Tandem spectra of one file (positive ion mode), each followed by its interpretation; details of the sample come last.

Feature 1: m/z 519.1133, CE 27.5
strong (>30%): 271.0599 [C15H11O5+]
weak (<5%): 153.0182 [C7H5O4+] 519.1125 [C24H23O13+ precursor]
Result: The ion is C24H23O13+.
Candidates, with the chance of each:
  O=C(O)CC(=O)OCC1OC(Oc2cc(O)c3c(=O)cc(-c4ccc(O)cc4)oc3c2)C(O)C(O)C1O as [M+H]+: 37%
  O=C(O)CC(=O)OC1C(Oc2cc(O)c3c(=O)c(-c4ccc(O)cc4)coc3c2)OC(CO)C(O)C1O as [M+H]+: 5%
  Pelargonidin 3-O-(6-O-malonyl-glucoside), O=C(O)CC(=O)OCC1OC(Oc2cc3c(O)cc(O)cc3[o+]c2-c2ccc(O)cc2)C(O)C(O)C1O as [M]+: 5%
  O=C(O)CC(=O)OCC1OC(Oc2ccc3occ(-c4ccc(O)cc4)c(=O)c3c2O)C(O)C(O)C1O as [M+H]+: 4%
  Malonylgenistin, O=C(O)CC(=O)OCC1OC(Oc2cc(O)c3c(=O)c(-c4ccc(O)cc4)coc3c2)C(O)C(O)C1O as [M+H]+: 4%
  not listed: 45%

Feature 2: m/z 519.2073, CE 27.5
strong (>30%): 127.0391 [C6H7O3+] 69.0343 [C4H5O+] 143.0704 [C7H11O3+] 85.0290 [C4H5O2+] 81.0706 [C6H9+] 125.0600 [C7H9O2+] 235.1329 [C14H19O3+] 217.1226 [C14H17O2+] 169.1223 [C10H17O2+] 211.1330 [C12H19O3+]
Result: Likely formula C23H34O13 ([M+H]+, ion C23H35O13+).

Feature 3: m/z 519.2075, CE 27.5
strong (>30%): 127.0391 [C6H7O3+] 69.0343 [C4H5O+] 85.0290 [C4H5O2+] 93.0704 [C7H9+] 169.1223 [C10H17O2+] 235.1328 [C14H19O3+] 211.1329 [C12H19O3+] 81.0705 [C6H9+]
medium (5-30%): 111.0808 [C7H11O+] 217.1227 [C14H17O2+]
Result: Likely formula C23H34O13 ([M+H]+, ion C23H35O13+).

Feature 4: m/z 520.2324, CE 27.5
strong (>30%): 373.1793 [C17H29N2O5S+] 76.0223 [C2H6NS+]
medium (5-30%): 116.0168 [C4H6NOS+] 162.0220 [C5H8NO3S+] 288.1626 [C14H26NO3S+] 270.1490 81.0706 [C6H9+] 179.0486 58.9959 [C2H3S+] 67.0550 [C5H7+]
Result: Likely formula C22H37N3O9S ([M+H]+, ion C22H38N3O9S+).

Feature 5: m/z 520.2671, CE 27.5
strong (>30%): 335.2578 [C21H35O3+] 67.0550 [C5H7+]
medium (5-30%): 81.0705 [C6H9+] 95.0860 [C7H11+] 79.0549 [C6H7+] 93.0704 [C7H9+] 91.0548 [C7H7+] 109.1016 [C8H13+] 55.0552 [C4H7+] 57.0344 [C3H5O+]
Result: The ion is C24H43NO9P+.

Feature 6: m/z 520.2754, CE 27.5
strong (>30%): 191.1430 [C13H19O+] 133.1013 [C10H13+]
medium (5-30%): 121.1012 [C9H13+] 173.1327 [C13H17+] 107.0859 [C8H11+] 149.1327 [C11H17+] 197.0596 [C13H9O2+] 105.0703 [C8H9+] 71.0499 [C4H7O+] 85.0292 [C4H5O2+]
Result: Likely formula C24H38O11 ([M+NH4]+, ion C24H42NO11+). Likely class: Prenol lipids.

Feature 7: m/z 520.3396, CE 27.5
strong (>30%): 104.1074 [C5H14NO+] 184.0734 [C5H15NO4P+] 86.0971 [C5H12N+]
medium (5-30%): 125.0000 [C2H6O4P+] 520.3397 [C26H51NO7P+ precursor] 60.0816 [C3H10N+] 502.3289 [C26H49NO6P+ loss of H2O] 71.0738
weak (<5%): 98.9847 [H4O4P+] 67.0551
Result: Lipid: LPC 18:2 (C26H50NO7P, [M+H]+).

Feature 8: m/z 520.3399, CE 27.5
strong (>30%): 184.0733 [C5H15NO4P+] 86.0970 [C5H12N+]
medium (5-30%): 125.0000 [C2H6O4P+] 60.0816 [C3H10N+]
weak (<5%): 98.9846 104.1074 71.0737
Result: [M+H]+ of LPC 18:2, C26H50NO7P (rule-based lipid annotation).

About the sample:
Species named by the depositors: Taraxacum mongolicum
Mass spectrometer: Q Exactive
Data set: Reference metabolome of Taraxacum mongolicum, several tissues, redundant spectra removed
